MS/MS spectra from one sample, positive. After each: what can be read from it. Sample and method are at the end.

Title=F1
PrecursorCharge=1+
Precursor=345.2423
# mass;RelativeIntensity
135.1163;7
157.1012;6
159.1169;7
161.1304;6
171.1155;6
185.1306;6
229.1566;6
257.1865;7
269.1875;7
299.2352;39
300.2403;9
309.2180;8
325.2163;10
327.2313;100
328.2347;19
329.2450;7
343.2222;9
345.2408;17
Composition C22H33O3+; not identified further. Estimated probability 1.00. It comes off at 4.9 min.

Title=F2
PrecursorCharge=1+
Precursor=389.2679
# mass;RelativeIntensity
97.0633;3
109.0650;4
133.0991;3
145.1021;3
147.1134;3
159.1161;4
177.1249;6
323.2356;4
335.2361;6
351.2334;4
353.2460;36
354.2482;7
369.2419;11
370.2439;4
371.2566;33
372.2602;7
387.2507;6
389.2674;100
Peaks explained: 371.2566 C24H35O3+, 353.2460 C24H33O2+, 335.2361 C24H31O+, 323.2356 C23H31O+. Composition C24H37O4+; not identified further. Likely class: Steroids and steroid derivatives. Estimated probability 1.00. It comes off at 5.0 min.

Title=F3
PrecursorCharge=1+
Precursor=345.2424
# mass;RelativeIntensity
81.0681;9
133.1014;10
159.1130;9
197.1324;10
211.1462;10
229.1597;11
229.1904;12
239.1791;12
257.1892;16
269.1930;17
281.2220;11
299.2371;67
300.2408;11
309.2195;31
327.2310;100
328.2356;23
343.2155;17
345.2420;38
Composition C22H33O3+; not identified further. Estimated probability 0.99. It comes off at 4.9 min.
Candidates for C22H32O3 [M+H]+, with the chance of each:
  CC(C(=O)O)C1CCC2C3CC(=O)C45CC4CCC5(C)C3CCC12C: 6%
  3-oxo-23,24-bisnor-4-cholenoate, CC(C(=O)O)C1CCC2C3CCC4=CC(=O)CCC4(C)C3CCC12C: 4%
  CC1C(=O)OC2CC3C4CCC5CC(=O)CCC5(C)C4CCC3(C)C21: 4%
  Micranoic Acid B, C=C(C)C1CCC2C3(C)CCC(=O)C3(C)CCC23CC13CCC(=O)O: 3%
  none of these: 83%

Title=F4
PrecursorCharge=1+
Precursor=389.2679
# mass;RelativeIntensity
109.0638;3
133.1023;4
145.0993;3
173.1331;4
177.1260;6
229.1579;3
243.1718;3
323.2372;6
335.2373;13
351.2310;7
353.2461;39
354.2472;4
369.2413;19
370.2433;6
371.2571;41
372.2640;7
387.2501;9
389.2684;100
Peaks explained: 371.2571 C24H35O3+, 353.2461 C24H33O2+. Composition C24H37O4+; not identified further. Estimated probability 1.00. It comes off at 4.9 min.

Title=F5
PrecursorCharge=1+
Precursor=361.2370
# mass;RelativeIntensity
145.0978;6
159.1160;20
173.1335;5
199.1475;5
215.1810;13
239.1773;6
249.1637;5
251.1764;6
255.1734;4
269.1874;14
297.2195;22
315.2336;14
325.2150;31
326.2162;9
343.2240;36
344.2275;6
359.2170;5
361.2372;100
Composition C22H33O4+; not identified further. Estimated probability 0.99. It comes off at 4.9 min.
Candidates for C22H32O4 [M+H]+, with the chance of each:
  CC1(O)C(=O)OC2CC3C4CC=C5CC(O)CCC5(C)C4CCC3(C)C21: 6%
  CC(C(=O)O)C1C2OC2C2C3CCC4CC5OC5CC4(C)C3CCC12C: 4%
  CC1C(=O)OC2C(O)C3C4CCC5CC6OC6CC5(C)C4CCC3(C)C12: 4%
  none of these: 86%

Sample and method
Sample origin: Homo sapiens
Acquired on: maXis
Study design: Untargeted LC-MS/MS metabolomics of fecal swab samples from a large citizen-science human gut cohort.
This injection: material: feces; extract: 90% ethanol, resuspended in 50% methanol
Dataset: AmericanGut3K dataset
Repository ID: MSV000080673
